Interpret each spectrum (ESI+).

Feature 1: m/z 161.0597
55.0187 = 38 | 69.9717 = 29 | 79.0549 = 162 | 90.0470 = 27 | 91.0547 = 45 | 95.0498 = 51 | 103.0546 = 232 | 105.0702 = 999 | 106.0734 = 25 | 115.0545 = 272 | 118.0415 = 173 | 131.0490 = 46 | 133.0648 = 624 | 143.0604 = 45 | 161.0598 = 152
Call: The ion is C10H9O2+. Energy setting: 27.5.
Candidates for C10H8O2 [M+H]+, with the chance of each: 9% Viburtinal, Cc1cocc2c(C=O)ccc1-2 | 4% 3-methyl-1-benzofuran-7-carbaldehyde, Cc1coc2c(C=O)cccc12 | 87% none of these
Assigned peaks: 161.0598 C10H9O2+ precursor | 133.0648 C9H9O+ | 131.0490 C9H7O+ | 118.0415 C8H6O+• | 115.0545 C9H7+ | 105.0702 C8H9+ | 103.0546 C8H7+ | 95.0498 C6H7O+ | 91.0547 C7H7+ | 79.0549 C6H7+

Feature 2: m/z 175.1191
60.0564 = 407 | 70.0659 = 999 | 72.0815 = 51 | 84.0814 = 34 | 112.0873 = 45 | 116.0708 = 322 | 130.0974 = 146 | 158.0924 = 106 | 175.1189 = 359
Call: Putatively Arginine (C6H14N4O2, [M+H]+): N=C(N)NCCCC(N)C(=O)O. Energy setting: 27.5.
Assigned peaks: 175.1189 C6H15N4O2+ precursor | 158.0924 C6H12N3O2+ | 130.0974 C5H12N3O+ | 116.0708 C5H10NO2+ | 112.0873 C5H10N3+ | 72.0815 C4H10N+ | 70.0659 C4H8N+

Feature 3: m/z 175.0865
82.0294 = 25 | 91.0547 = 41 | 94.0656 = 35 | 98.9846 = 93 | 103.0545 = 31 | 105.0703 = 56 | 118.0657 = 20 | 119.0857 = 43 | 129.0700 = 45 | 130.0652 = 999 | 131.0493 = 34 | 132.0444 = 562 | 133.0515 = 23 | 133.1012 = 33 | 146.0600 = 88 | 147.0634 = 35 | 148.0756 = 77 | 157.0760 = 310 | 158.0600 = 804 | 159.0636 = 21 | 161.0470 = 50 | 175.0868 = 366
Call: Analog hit: 3-methyl-3,4-dihydro-1H-1,4-benzodiazepine-2,5-dione | CC1N=C(O)c2ccccc2N=C1O | [M+H]+ | delta -15.9949 | -O. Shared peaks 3, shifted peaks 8. So [M+H]+ of C10H10N2O. The scaffold is a hypothesis. Energy setting: 27.5.
Assigned peaks: 175.0868 C10H11N2O+ precursor | 158.0600 C10H8NO+ | 157.0760 C10H9N2+ | 148.0756 C9H10NO+ | 146.0600 C9H8NO+ | 132.0444 C8H6NO+ | 130.0652 C9H8N+ | 118.0657 C8H8N+ | 103.0545 C8H7+

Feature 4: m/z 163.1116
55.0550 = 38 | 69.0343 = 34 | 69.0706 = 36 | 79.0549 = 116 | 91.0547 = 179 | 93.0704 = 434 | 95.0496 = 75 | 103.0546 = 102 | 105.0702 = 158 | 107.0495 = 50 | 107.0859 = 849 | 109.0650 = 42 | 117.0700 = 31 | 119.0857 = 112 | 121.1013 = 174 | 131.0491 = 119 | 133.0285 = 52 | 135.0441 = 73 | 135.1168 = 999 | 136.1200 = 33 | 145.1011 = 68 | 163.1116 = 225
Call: The ion is C11H15O+. Energy setting: 27.5.
Assigned peaks: 163.1116 C11H15O+ precursor | 145.1011 C11H13+ | 135.1168 C10H15+ | 121.1013 C9H13+ | 119.0857 C9H11+ | 109.0650 C7H9O+ | 107.0859 C8H11+ | 107.0495 C7H7O+ | 105.0702 C8H9+ | 103.0546 C8H7+ | 95.0496 C6H7O+ | 93.0704 C7H9+ | 91.0547 C7H7+ | 79.0549 C6H7+

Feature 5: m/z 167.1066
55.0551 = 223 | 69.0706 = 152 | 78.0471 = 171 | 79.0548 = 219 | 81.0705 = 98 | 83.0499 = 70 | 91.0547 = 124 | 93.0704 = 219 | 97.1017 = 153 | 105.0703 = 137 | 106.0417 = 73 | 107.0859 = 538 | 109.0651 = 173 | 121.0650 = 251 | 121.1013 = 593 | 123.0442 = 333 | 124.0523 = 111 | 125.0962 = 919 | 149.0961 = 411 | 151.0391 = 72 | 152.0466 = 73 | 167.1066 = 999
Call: The ion is C10H15O2+. Energy setting: 27.5.
Assigned peaks: 167.1066 C10H15O2+ precursor | 149.0961 C10H13O+ | 125.0962 C8H13O+ | 124.0523 C7H8O2+• | 123.0442 C7H7O2+ | 121.1013 C9H13+ | 121.0650 C8H9O+ | 109.0651 C7H9O+ | 107.0859 C8H11+ | 105.0703 C8H9+ | 97.1017 C7H13+ | 93.0704 C7H9+ | 91.0547 C7H7+ | 83.0499 C5H7O+ | 81.0705 C6H9+ | 79.0548 C6H7+ | 78.0471 C6H6+• | 69.0706 C5H9+ | 55.0551 C4H7+

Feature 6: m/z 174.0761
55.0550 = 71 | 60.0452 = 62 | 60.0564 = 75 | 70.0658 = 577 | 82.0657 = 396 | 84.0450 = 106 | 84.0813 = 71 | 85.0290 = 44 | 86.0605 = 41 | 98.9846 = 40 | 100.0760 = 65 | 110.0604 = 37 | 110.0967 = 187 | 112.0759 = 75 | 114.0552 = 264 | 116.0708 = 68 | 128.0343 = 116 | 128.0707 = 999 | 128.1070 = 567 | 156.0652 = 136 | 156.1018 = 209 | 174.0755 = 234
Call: Likely formula C7H11NO4 ([M+H]+, ion C7H12NO4+). Likely class: Carboxylic acids and derivatives. Energy setting: 27.5.
Candidates for C7H11NO4 [M+H]+, with the chance of each: 13% 2,6-Piperidinedicarboxylic acid, O=C(O)C1CCCC(C(=O)O)N1 | 87% none of these
Assigned peaks: 174.0755 C7H12NO4+ precursor | 156.0652 C7H10NO3+ | 128.0707 C6H10NO2+ | 128.0343 C5H6NO3+ | 116.0708 C5H10NO2+ | 114.0552 C5H8NO2+ | 112.0759 C6H10NO+ | 100.0760 C5H10NO+ | 86.0605 C4H8NO+ | 85.0290 C4H5O2+ | 84.0813 C5H10N+ | 84.0450 C4H6NO+ | 82.0657 C5H8N+ | 70.0658 C4H8N+ | 60.0452 C2H6NO+ | 55.0550 C4H7+

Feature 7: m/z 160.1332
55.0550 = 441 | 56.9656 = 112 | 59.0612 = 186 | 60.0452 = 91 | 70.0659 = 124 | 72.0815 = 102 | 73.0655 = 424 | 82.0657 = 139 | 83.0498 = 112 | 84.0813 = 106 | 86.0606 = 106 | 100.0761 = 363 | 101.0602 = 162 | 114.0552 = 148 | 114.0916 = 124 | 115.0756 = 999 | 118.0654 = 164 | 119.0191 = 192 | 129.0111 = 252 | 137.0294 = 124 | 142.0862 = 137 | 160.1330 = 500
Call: The ion is C8H18NO2+. Energy setting: 27.5.
Assigned peaks: 160.1330 C8H18NO2+ precursor | 115.0756 C6H11O2+ | 114.0916 C6H12NO+ | 101.0602 C5H9O2+ | 100.0761 C5H10NO+ | 86.0606 C4H8NO+ | 84.0813 C5H10N+ | 83.0498 C5H7O+ | 82.0657 C5H8N+ | 73.0655 C4H9O+ | 72.0815 C4H10N+ | 70.0659 C4H8N+ | 60.0452 C2H6NO+ | 55.0550 C4H7+

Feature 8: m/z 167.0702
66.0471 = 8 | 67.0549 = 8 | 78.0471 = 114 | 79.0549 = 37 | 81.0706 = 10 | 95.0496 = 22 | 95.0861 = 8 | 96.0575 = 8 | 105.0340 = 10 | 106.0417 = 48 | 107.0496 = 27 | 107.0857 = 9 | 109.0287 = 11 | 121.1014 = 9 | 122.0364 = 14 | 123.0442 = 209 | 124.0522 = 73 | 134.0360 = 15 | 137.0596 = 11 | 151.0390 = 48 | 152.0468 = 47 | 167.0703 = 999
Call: Level 3: related to the [M+H]+ ion of 4-Allylpyrocatechol, C=CCc1ccc(O)c(O)c1, with +O (+15.9949 Da). (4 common, 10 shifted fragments) That gives C9H10O3 ([M+H]+). Probably an extra oxygen (hydroxylated or oxidized form); the site is not known. The formula is firmer than the structure. Energy setting: 27.5.
Assigned peaks: 167.0703 C9H11O3+ precursor | 152.0468 C8H8O3+• | 151.0390 C8H7O3+ | 124.0522 C7H8O2+• | 123.0442 C7H7O2+ | 107.0496 C7H7O+ | 106.0417 C7H6O+• | 105.0340 C7H5O+ | 95.0496 C6H7O+ | 79.0549 C6H7+ | 67.0549 C5H7+

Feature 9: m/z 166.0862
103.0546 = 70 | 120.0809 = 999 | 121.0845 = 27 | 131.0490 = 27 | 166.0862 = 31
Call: The ion is C9H12NO2+. Likely class: Carboxylic acids and derivatives. Energy setting: 27.5.
Assigned peaks: 166.0862 C9H12NO2+ precursor | 120.0809 C8H10N+ | 103.0546 C8H7+

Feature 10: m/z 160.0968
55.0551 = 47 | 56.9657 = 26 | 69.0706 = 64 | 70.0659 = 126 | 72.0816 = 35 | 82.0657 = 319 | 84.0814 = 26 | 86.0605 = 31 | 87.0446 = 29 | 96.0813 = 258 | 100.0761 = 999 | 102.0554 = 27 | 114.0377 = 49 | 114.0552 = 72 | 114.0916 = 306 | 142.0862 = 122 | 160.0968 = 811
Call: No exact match. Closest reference: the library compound, CC(NC(C(=O)O)C(C)O)C(=O)O ([M+H]+ 192.0866), shifted by -31.9898 (-O2). 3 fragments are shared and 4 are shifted. Likely C7H13NO3, observed as [M+H]+. The link is tentative. Energy setting: 27.5.
Assigned peaks: 160.0968 C7H14NO3+ precursor | 142.0862 C7H12NO2+ | 114.0916 C6H12NO+ | 102.0554 C4H8NO2+ | 100.0761 C5H10NO+ | 96.0813 C6H10N+ | 84.0814 C5H10N+ | 82.0657 C5H8N+ | 70.0659 C4H8N+

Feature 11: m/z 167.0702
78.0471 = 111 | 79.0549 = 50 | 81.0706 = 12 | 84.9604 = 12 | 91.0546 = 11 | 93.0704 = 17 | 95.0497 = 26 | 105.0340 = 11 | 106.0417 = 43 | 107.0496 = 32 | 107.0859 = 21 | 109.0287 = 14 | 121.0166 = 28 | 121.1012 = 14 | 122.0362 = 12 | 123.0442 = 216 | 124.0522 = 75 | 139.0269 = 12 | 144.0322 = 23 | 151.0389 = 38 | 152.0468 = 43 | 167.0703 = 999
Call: The ion is C9H11O3+. Energy setting: 27.5.
Candidates for C9H12O4 [M+H-H2O]+, with the chance of each: 29% COc1cc(CO)cc(OC)c1O | 71% none of these
Assigned peaks: 167.0703 C9H11O3+ precursor | 152.0468 C8H8O3+• | 151.0389 C8H7O3+ | 124.0522 C7H8O2+• | 123.0442 C7H7O2+ | 109.0287 C6H5O2+ | 107.0496 C7H7O+ | 106.0417 C7H6O+• | 105.0340 C7H5O+ | 95.0497 C6H7O+ | 93.0704 C7H9+ | 91.0546 C7H7+ | 81.0706 C6H9+ | 79.0549 C6H7+ | 78.0471 C6H6+•

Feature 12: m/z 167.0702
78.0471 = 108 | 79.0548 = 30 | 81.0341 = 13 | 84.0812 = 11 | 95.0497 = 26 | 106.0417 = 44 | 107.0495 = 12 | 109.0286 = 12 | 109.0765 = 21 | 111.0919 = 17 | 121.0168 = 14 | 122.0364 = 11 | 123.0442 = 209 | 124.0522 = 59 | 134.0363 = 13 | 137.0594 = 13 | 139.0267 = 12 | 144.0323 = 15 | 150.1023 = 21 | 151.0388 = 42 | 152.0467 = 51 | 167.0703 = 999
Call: The ion is C9H11O3+. Energy setting: 27.5.
Candidates for C9H12O4 [M+H-H2O]+, with the chance of each: 29% COc1cc(CO)cc(OC)c1O | 71% none of these
Assigned peaks: 167.0703 C9H11O3+ precursor | 152.0467 C8H8O3+• | 151.0388 C8H7O3+ | 137.0594 C8H9O2+ | 124.0522 C7H8O2+• | 123.0442 C7H7O2+ | 109.0286 C6H5O2+ | 107.0495 C7H7O+ | 106.0417 C7H6O+• | 95.0497 C6H7O+ | 81.0341 C5H5O+ | 79.0548 C6H7+ | 78.0471 C6H6+•

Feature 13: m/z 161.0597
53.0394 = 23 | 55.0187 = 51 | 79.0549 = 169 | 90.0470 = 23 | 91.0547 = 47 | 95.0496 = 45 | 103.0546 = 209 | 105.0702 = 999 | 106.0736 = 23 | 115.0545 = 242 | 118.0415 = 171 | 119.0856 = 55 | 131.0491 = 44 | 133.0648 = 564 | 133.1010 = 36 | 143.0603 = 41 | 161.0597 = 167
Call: The ion is C10H9O2+. Energy setting: 27.5.
Candidates for C10H8O2 [M+H]+, with the chance of each: 9% Viburtinal, Cc1cocc2c(C=O)ccc1-2 | 4% 3-methyl-1-benzofuran-7-carbaldehyde, Cc1coc2c(C=O)cccc12 | 87% none of these
Assigned peaks: 161.0597 C10H9O2+ precursor | 133.0648 C9H9O+ | 131.0491 C9H7O+ | 118.0415 C8H6O+• | 115.0545 C9H7+ | 105.0702 C8H9+ | 103.0546 C8H7+ | 95.0496 C6H7O+ | 91.0547 C7H7+ | 79.0549 C6H7+ | 55.0187 C3H3O+

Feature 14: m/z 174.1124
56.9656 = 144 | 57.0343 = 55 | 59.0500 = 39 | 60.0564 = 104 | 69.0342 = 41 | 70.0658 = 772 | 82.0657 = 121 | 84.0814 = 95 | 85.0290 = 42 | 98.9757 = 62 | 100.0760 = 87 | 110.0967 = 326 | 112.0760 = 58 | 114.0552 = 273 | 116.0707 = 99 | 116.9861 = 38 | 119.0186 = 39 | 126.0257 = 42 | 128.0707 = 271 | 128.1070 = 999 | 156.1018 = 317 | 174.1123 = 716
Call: Likely formula C8H15NO3 ([M+H]+, ion C8H16NO3+). Likely class: Carboxylic acids and derivatives. Energy setting: 27.5.
Candidates for C8H15NO3 [M+H]+, with the chance of each: 10% 1-(2-hydroxypropyl)pyrrolidine-2-carboxylic acid, CC(O)CN1CCCC1C(=O)O | 90% none of these
Assigned peaks: 174.1123 C8H16NO3+ precursor | 156.1018 C8H14NO2+ | 128.1070 C7H14NO+ | 128.0707 C6H10NO2+ | 116.0707 C5H10NO2+ | 114.0552 C5H8NO2+ | 112.0760 C6H10NO+ | 110.0967 C7H12N+ | 100.0760 C5H10NO+ | 85.0290 C4H5O2+ | 84.0814 C5H10N+ | 82.0657 C5H8N+ | 70.0658 C4H8N+ | 69.0342 C4H5O+ | 57.0343 C3H5O+

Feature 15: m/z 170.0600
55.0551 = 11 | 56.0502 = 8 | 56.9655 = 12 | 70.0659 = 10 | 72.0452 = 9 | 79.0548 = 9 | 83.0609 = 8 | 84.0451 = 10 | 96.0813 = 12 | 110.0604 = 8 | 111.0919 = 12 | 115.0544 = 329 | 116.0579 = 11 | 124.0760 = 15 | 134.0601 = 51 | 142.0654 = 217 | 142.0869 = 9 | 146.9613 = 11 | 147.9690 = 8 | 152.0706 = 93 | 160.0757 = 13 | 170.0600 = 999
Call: The ion is C11H8NO+. Energy setting: 27.5.
Assigned peaks: 170.0600 C11H8NO+ precursor | 142.0654 C10H8N+ | 115.0544 C9H7+

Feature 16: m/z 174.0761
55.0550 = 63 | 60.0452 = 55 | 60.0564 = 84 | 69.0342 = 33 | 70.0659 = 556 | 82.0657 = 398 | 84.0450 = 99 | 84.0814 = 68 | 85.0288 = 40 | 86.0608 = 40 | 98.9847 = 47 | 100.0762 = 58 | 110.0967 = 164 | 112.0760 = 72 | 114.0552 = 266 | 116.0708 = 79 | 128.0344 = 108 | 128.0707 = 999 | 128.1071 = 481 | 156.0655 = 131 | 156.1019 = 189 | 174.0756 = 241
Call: Likely formula C7H11NO4 ([M+H]+, ion C7H12NO4+). Likely class: Carboxylic acids and derivatives. Energy setting: 27.5.
Candidates for C7H11NO4 [M+H]+, with the chance of each: 13% 2,6-Piperidinedicarboxylic acid, O=C(O)C1CCCC(C(=O)O)N1 | 87% none of these
Assigned peaks: 174.0756 C7H12NO4+ precursor | 156.0655 C7H10NO3+ | 128.0707 C6H10NO2+ | 128.0344 C5H6NO3+ | 116.0708 C5H10NO2+ | 114.0552 C5H8NO2+ | 112.0760 C6H10NO+ | 100.0762 C5H10NO+ | 86.0608 C4H8NO+ | 85.0288 C4H5O2+ | 84.0814 C5H10N+ | 84.0450 C4H6NO+ | 82.0657 C5H8N+ | 70.0659 C4H8N+ | 60.0452 C2H6NO+ | 55.0550 C4H7+

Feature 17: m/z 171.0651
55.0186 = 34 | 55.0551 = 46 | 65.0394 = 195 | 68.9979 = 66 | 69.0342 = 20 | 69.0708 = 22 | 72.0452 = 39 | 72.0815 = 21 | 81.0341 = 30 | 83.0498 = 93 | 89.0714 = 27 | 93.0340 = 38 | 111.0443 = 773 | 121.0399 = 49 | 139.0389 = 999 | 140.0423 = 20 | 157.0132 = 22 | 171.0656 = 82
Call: Likely formula C8H10O4 ([M+H]+, ion C8H11O4+). Energy setting: 27.5.
Assigned peaks: 171.0656 C8H11O4+ precursor | 139.0389 C7H7O3+ | 111.0443 C6H7O2+ | 83.0498 C5H7O+ | 68.9979 C3HO2+ | 65.0394 C5H5+ | 55.0551 C4H7+

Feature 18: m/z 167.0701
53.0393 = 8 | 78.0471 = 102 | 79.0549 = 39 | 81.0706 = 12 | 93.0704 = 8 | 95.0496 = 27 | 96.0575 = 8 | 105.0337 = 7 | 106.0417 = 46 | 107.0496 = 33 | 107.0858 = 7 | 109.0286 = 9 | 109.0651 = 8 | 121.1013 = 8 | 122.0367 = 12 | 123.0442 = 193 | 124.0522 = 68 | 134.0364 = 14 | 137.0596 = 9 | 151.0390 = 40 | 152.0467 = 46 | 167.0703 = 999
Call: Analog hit: 4-Allylpyrocatechol | C=CCc1ccc(O)c(O)c1 | [M+H]+ | delta +15.9949 | +O. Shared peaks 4, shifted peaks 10. Likely C9H10O3, observed as [M+H]+. Most simply an extra oxygen (hydroxylated or oxidized form), position undetermined. The formula is firmer than the structure. Energy setting: 27.5.
Assigned peaks: 167.0703 C9H11O3+ precursor | 152.0467 C8H8O3+• | 151.0390 C8H7O3+ | 124.0522 C7H8O2+• | 123.0442 C7H7O2+ | 107.0496 C7H7O+ | 106.0417 C7H6O+• | 105.0337 C7H5O+ | 95.0496 C6H7O+ | 79.0549 C6H7+

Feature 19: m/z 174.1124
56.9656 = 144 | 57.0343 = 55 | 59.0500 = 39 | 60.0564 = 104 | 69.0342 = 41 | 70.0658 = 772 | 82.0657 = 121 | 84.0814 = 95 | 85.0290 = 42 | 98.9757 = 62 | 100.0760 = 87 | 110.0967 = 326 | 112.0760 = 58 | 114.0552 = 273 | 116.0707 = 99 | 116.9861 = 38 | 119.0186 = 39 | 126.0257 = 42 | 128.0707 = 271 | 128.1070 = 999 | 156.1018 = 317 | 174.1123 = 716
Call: Likely formula C8H15NO3 ([M+H]+, ion C8H16NO3+). Likely class: Carboxylic acids and derivatives. Energy setting: 27.5.
Candidates for C8H15NO3 [M+H]+, with the chance of each: 10% 1-(2-hydroxypropyl)pyrrolidine-2-carboxylic acid, CC(O)CN1CCCC1C(=O)O | 90% none of these
Assigned peaks: 174.1123 C8H16NO3+ precursor | 156.1018 C8H14NO2+ | 128.1070 C7H14NO+ | 128.0707 C6H10NO2+ | 116.0707 C5H10NO2+ | 114.0552 C5H8NO2+ | 112.0760 C6H10NO+ | 110.0967 C7H12N+ | 100.0760 C5H10NO+ | 85.0290 C4H5O2+ | 84.0814 C5H10N+ | 82.0657 C5H8N+ | 70.0658 C4H8N+ | 69.0342 C4H5O+ | 57.0343 C3H5O+

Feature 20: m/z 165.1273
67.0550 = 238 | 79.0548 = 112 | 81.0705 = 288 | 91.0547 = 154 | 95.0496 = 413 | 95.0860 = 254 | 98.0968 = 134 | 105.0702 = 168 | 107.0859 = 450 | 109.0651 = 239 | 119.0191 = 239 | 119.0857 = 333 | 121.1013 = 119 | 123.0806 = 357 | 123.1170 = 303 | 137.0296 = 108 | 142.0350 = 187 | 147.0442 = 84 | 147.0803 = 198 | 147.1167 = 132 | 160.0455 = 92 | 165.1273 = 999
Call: Formula only (level 4): ion C11H17O+; adduct uncertain. Energy setting: 27.5.
Assigned peaks: 165.1273 C11H17O+ precursor | 147.1167 C11H15+ | 123.1170 C9H15+ | 123.0806 C8H11O+ | 121.1013 C9H13+ | 119.0857 C9H11+ | 109.0651 C7H9O+ | 107.0859 C8H11+ | 105.0702 C8H9+ | 95.0860 C7H11+ | 95.0496 C6H7O+ | 91.0547 C7H7+ | 81.0705 C6H9+ | 79.0548 C6H7+ | 67.0550 C5H7+

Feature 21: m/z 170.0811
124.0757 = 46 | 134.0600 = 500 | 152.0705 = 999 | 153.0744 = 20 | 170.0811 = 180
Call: C8H11NO3, seen as [M+H]+; assigned to pyridoxine, Cc1ncc(CO)c(CO)c1O. Likely class: Pyridines and derivatives. Energy setting: 27.5.
Candidates for C8H11NO3 [M+H]+, with the chance of each: 90% pyridoxine, Cc1ncc(CO)c(CO)c1O | 10% none of these
Assigned peaks: 170.0811 C8H12NO3+ precursor | 152.0705 C8H10NO2+ | 134.0600 C8H8NO+ | 124.0757 C7H10NO+

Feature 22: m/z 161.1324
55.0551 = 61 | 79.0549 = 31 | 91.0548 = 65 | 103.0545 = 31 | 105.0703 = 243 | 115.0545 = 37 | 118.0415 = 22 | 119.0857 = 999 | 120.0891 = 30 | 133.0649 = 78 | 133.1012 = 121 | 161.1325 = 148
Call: The ion is C12H17+. Energy setting: 27.5.
Assigned peaks: 161.1325 C12H17+ precursor | 133.1012 C10H13+ | 119.0857 C9H11+ | 105.0703 C8H9+ | 91.0548 C7H7+ | 55.0551 C4H7+

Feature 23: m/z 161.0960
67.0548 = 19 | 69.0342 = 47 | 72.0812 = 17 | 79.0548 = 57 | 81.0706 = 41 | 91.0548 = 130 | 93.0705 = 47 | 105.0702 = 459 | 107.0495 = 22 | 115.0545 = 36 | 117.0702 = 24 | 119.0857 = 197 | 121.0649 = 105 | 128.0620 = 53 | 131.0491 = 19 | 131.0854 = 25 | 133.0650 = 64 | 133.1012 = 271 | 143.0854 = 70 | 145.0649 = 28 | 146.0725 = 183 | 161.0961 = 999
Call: The ion is C11H13O+. Energy setting: 27.5.
Assigned peaks: 161.0961 C11H13O+ precursor | 146.0725 C10H10O+• | 145.0649 C10H9O+ | 143.0854 C11H11+ | 133.1012 C10H13+ | 133.0650 C9H9O+ | 131.0854 C10H11+ | 131.0491 C9H7O+ | 128.0620 C10H8+• | 121.0649 C8H9O+ | 119.0857 C9H11+ | 117.0702 C9H9+ | 115.0545 C9H7+ | 107.0495 C7H7O+ | 105.0702 C8H9+ | 93.0705 C7H9+ | 91.0548 C7H7+ | 81.0706 C6H9+ | 79.0548 C6H7+ | 69.0342 C4H5O+ | 67.0548 C5H7+

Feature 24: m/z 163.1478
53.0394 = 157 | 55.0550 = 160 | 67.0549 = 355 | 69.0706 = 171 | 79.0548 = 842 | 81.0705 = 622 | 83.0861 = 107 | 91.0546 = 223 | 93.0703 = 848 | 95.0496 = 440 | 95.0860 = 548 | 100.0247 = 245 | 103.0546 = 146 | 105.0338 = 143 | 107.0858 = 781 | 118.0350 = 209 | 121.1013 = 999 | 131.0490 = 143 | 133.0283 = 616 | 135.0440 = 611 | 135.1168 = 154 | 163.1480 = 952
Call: The ion is C12H19+. Energy setting: 27.5.
Assigned peaks: 163.1480 C12H19+ precursor | 135.1168 C10H15+ | 121.1013 C9H13+ | 107.0858 C8H11+ | 95.0860 C7H11+ | 93.0703 C7H9+ | 91.0546 C7H7+ | 83.0861 C6H11+ | 81.0705 C6H9+ | 79.0548 C6H7+ | 69.0706 C5H9+ | 67.0549 C5H7+ | 55.0550 C4H7+ | 53.0394 C4H5+

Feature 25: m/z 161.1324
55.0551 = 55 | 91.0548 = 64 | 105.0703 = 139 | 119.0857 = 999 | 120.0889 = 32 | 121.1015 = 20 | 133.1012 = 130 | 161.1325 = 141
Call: The ion is C12H17+. Energy setting: 27.5.
Assigned peaks: 161.1325 C12H17+ precursor | 133.1012 C10H13+ | 119.0857 C9H11+ | 105.0703 C8H9+ | 91.0548 C7H7+ | 55.0551 C4H7+

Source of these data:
Species named by the depositors: Ormosia hosiei
Acquired on: Q Exactive
Title: Reference metabolome of Ormosia hosiei, several tissues, redundant spectra removed
